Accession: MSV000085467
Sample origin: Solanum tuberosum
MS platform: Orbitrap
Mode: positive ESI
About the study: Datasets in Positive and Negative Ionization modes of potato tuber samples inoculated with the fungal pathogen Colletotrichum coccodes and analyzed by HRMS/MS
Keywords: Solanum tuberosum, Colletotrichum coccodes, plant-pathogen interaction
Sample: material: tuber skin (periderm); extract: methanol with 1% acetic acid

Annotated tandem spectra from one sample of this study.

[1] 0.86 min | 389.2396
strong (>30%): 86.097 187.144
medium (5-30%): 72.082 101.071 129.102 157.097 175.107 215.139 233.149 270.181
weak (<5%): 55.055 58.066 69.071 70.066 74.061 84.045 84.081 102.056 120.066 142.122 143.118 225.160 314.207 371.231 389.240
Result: Likely formula C17H32N4O6 ([M+H]+, ion C17H33N4O6+). Class: Polypeptides.

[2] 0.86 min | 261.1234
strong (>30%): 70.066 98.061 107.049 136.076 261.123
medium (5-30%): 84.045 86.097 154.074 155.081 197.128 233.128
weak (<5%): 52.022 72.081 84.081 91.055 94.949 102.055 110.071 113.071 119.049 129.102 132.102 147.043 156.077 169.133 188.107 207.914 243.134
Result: Losses: CO (carbon monoxide) to 233.128. Marker ions: 136.076 tyrosine immonium, 107.049 hydroxybenzyl, 70.066 pyrrolinium (proline/pyrrolidine immonium). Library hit: cyclo(tyrosyl-prolyl); C14H16N2O3; [M+H]+; c1(CC2N=C(O)C3CCCN3C2=O)ccc(O)cc1. Belongs to Organic acids and derivatives / Carboxylic acids and derivatives.

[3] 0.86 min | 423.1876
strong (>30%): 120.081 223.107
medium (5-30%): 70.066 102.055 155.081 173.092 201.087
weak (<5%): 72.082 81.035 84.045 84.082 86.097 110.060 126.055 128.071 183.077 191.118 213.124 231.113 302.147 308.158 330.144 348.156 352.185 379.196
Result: Fragment formulas: 223.107 C11H15N2O3+, 173.092 C7H13N2O3+, 120.081 C8H10N+. Likely formula C19H26N4O7 ([M+H]+, ion C19H27N4O7+). Class: Polypeptides.
Chance of each structure for C19H26N4O7 [M+H]+: CC(NC(=O)C(N)CCC(=O)O)C(=O)NC(Cc1ccccc1)C(=O)NCC(=O)O (in silico) 16% | not listed 84%

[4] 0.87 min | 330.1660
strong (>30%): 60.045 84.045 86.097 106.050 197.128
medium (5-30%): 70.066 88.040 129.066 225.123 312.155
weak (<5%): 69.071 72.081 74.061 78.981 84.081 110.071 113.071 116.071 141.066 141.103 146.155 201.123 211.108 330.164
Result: Ion formula C14H24N3O6+; adduct and structure open. Class: Carboxylic acids and derivatives.
Chance of each structure: Glu-Leu-Ser, CC(C)CC(NC(=O)C(N)CCC(=O)O)C(=O)NC(CO)C(=O)O as [M+H-H2O]+ 12% | CC(C)CC(NC(=O)C1CCC(=O)N1)C(=O)NC(CO)C(=O)O as [M+H]+ (in silico) 7% | Glu-Ile-Ser, CCC(C)C(NC(=O)C(N)CCC(=O)O)C(=O)NC(CO)C(=O)O as [M+H-H2O]+ 4% | not listed 77%

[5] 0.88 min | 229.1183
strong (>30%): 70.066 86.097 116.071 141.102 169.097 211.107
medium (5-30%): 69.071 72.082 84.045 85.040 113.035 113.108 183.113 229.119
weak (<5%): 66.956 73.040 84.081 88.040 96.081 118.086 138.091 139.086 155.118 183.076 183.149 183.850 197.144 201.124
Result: Fragments: 211.107 C10H15N2O3+, 116.071 C5H10NO2+. Ion formula C10H17N2O4+; adduct and structure open. Class: Carboxylic acids and derivatives.
